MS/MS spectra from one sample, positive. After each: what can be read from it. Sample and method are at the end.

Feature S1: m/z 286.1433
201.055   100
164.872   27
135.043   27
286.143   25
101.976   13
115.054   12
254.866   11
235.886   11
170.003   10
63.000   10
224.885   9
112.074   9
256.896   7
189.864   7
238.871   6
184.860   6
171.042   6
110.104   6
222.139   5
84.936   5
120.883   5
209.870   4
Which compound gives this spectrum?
Fragments: 201.055 C12H9O3+, 135.043 C8H7O2+, 115.054 C9H7+. The ion is C17H20NO3+. Likely class: Benzodioxoles. Confidence 1.00.

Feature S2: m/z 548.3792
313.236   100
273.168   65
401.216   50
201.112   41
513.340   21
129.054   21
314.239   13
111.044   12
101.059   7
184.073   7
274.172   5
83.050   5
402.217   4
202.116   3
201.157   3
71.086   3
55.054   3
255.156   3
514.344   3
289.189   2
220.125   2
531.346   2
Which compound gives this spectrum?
Ion C28H54NO9+, likely [M+NH4]+ of C28H50O9; structure open. Confidence 0.99.

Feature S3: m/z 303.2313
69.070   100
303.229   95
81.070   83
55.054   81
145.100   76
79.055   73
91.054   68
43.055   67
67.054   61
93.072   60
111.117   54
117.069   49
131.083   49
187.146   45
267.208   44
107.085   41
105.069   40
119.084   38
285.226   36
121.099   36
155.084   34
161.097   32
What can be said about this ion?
The ion is C20H31O2+. Confidence 1.00.

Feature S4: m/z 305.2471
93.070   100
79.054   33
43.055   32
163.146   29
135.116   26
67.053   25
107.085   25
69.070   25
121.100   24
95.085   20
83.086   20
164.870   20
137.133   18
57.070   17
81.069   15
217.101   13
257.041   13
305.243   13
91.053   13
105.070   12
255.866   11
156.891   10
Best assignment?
Peaks explained: 93.070 C7H9+, 79.054 C6H7+. The ion is C20H33O2+. Confidence 1.00.

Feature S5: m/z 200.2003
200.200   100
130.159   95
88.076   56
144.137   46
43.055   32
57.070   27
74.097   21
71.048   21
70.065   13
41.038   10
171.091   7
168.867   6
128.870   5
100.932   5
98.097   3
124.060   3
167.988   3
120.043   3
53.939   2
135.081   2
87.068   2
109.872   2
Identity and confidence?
Peaks explained: 144.137 C8H18NO+, 130.159 C8H20N+, 88.076 C4H10NO+. Ion C12H26NO+, likely [M+H]+ of C12H25NO; structure open. Confidence 0.96.
Structure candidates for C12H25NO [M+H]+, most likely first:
- N,N-dibutylbutanamide, CCCCN(CCCC)C(=O)CCC, p=0.47
- not listed, p=0.53

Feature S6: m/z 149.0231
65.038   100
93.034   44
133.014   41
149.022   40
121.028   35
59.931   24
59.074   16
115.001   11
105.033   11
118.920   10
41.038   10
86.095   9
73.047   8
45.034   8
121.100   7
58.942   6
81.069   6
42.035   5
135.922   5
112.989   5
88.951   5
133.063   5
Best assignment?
Peaks explained: 93.034 C6H5O+, 65.038 C5H5+. The ion is C8H5O3+. Confidence 1.00.

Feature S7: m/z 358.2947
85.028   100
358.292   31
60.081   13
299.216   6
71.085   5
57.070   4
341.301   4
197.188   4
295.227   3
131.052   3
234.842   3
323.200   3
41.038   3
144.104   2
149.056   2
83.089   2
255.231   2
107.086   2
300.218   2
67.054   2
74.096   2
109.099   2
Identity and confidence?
The ion is C20H40NO4+. Confidence 1.00.

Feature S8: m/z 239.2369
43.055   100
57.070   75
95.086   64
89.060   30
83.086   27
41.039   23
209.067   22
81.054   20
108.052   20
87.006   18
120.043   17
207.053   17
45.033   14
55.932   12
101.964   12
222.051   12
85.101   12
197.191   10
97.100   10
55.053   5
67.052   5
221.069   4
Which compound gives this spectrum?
The ion is C16H31O+. Confidence 0.99.

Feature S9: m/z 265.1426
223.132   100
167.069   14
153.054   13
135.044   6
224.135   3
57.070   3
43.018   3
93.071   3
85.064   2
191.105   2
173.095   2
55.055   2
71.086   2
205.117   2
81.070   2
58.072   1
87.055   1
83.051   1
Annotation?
The ion is C15H21O4+. Confidence 1.00.

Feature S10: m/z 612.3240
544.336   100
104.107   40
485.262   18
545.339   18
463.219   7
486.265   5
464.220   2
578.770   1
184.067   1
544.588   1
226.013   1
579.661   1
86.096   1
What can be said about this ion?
Unknown.

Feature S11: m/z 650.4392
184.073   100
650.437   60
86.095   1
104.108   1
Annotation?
The ion is C33H65NO9P+. Confidence 0.98.

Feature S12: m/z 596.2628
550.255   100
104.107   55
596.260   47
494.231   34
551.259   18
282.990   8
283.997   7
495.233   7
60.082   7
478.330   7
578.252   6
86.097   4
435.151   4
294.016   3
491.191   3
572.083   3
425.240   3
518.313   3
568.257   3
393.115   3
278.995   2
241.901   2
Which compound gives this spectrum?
C29H35FN7O6+ fits the precursor and fragments; [M+H]+ of C29H34FN7O6. Structure not assigned.

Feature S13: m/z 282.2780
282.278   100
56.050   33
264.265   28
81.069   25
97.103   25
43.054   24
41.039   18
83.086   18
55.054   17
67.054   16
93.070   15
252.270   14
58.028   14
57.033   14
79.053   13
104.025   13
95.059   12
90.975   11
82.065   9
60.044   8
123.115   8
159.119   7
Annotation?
The ion is C18H36NO+. Confidence 0.95.

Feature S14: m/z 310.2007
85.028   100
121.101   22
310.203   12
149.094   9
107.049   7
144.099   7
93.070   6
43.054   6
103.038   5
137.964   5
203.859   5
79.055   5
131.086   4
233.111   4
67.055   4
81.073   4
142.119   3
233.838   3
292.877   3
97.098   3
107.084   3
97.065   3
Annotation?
The ion is C17H28NO4+. Confidence 1.00.

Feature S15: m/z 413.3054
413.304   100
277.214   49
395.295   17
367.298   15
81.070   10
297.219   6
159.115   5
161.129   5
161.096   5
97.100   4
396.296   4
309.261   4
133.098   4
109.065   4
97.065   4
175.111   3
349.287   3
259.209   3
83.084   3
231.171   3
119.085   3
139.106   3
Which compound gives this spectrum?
Fragments: 395.295 C27H39O2+, 367.298 C26H39O+, 297.219 C21H29O+, 277.214 C18H29O2+, 161.096 C11H13O+, 81.070 C6H9+. The ion is C27H41O3+. Confidence 0.99.

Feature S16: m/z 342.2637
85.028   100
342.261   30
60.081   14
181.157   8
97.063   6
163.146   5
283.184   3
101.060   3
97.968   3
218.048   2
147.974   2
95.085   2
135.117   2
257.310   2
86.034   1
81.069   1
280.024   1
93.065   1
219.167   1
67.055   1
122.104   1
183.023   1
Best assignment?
The ion is C19H36NO4+. Confidence 1.00.

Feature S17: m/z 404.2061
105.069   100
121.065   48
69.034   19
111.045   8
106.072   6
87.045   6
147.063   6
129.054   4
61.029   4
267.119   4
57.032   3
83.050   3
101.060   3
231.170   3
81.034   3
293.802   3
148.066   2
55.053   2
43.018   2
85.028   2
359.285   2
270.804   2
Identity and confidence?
Ion C22H30NO6+, likely [M+NH4]+ of C22H26O6; structure open. Confidence 0.95.
Structure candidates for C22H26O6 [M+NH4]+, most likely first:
- Cc1ccc(C2OC3COC(c4ccc(C)cc4)OC3C(C(O)CO)O2)cc1, p=0.47
- Cc1ccc(C2OCC(C(O)C(O)C3COC(c4ccc(C)cc4)O3)O2)cc1, p=0.09
- Cc1ccccc1C1OC2COC(c3ccccc3C)OC2C(C(O)CO)O1, p=0.04
- Cc1ccc(C2OCC(C3OC(c4ccc(C)cc4)OC3C(O)CO)O2)cc1, p=0.03
- not listed, p=0.37

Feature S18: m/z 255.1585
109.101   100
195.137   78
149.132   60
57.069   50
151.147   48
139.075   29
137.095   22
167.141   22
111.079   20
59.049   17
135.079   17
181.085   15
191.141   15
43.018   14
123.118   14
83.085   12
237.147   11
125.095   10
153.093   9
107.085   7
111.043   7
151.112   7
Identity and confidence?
Ion C14H23O4+, likely [M+H]+ of C14H22O4; structure open. Confidence 0.87.

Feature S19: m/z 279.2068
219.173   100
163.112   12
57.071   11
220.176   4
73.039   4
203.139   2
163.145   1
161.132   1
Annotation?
Assigned ions: 219.173 C15H23O+, 163.112 C11H15O+, 57.071 C4H9+. Ion C16H27N2O2+, likely [M+H]+ of C16H26N2O2; structure open. Confidence 0.97.
Structure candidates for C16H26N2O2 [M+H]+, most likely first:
- (3,5-ditert-butyl-4-hydroxyphenyl)methylurea, CC(C)(C)c1cc(CNC(N)=O)cc(C(C)(C)C)c1O, p=0.30
- CN(Cc1cc(C(C)(C)C)c(O)c(C(C)(C)C)c1)N=O (in silico), p=0.09
- not listed, p=0.61

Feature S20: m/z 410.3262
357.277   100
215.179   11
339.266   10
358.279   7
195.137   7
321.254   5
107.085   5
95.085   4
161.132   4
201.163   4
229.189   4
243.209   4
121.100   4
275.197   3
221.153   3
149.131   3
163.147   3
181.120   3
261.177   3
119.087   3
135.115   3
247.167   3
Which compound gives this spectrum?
[M+NH4]+ of C24H40O4. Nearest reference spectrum ChenoDeoxyCholic acid, CC(CCC(=O)O)C1CCC2C3C(O)CC4CC(O)CCC4(C)C3CCC12C; the fit is partial, so an isomer is as likely. The isomer Deoxycholic acid (CC(CCC(=O)O)C1CCC2C3CCC4CC(O)CCC4(C)C3CC(O)C12C) fits about as well.

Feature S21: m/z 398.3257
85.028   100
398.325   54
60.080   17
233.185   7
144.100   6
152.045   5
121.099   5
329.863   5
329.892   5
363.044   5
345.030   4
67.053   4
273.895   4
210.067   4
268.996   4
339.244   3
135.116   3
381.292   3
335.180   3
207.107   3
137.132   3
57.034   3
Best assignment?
Fragments: 85.028 C4H5O2+, 67.053 C5H7+, 60.080 C3H10N+. The ion is C23H44NO4+. Likely class: Fatty Acyls. Confidence 0.99.

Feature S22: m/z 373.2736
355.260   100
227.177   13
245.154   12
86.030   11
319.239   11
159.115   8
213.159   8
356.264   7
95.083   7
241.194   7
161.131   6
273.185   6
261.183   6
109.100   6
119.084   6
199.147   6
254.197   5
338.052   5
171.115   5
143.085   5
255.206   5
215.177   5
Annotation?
Fragments: 355.260 C24H35O2+, 319.239 C24H31+, 245.154 C16H21O2+. The ion is C24H37O3+. Confidence 0.99.

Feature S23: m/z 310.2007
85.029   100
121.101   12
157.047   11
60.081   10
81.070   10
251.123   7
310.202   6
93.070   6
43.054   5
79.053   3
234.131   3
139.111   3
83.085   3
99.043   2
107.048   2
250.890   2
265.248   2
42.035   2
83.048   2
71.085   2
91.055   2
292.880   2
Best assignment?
Fragments: 121.101 C9H13+, 93.070 C7H9+, 85.029 C4H5O2+, 81.070 C6H9+, 60.081 C3H10N+, 43.054 C3H7+. The ion is C17H28NO4+. Confidence 0.94.

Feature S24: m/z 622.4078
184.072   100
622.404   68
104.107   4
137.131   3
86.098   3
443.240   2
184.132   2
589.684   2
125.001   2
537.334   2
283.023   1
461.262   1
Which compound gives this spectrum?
Ion C31H61NO9P+, likely [M]+ of C31H61NO9P; structure open. Likely class: Glycerophospholipids. Confidence 0.93.

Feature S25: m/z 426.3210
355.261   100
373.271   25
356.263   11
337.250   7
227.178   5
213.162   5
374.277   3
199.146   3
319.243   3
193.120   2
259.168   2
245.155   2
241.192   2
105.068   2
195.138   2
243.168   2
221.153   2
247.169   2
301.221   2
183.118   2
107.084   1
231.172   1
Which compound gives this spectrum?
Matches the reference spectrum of cholic acid. Formula C24H40O5, ion [M+NH4]+, structure CC(CCC(=O)O)C1CCC2C3C(O)CC4CC(O)CCC4(C)C3CC(O)C12C.

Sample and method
Organism or sample type: Homo sapiens
Acquired on: 6545 Q-TOF LC/MS
Study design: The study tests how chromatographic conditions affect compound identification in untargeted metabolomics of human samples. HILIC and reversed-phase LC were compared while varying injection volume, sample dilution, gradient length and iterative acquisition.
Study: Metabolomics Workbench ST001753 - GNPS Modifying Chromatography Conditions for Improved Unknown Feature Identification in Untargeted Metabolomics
Tags: GNPS
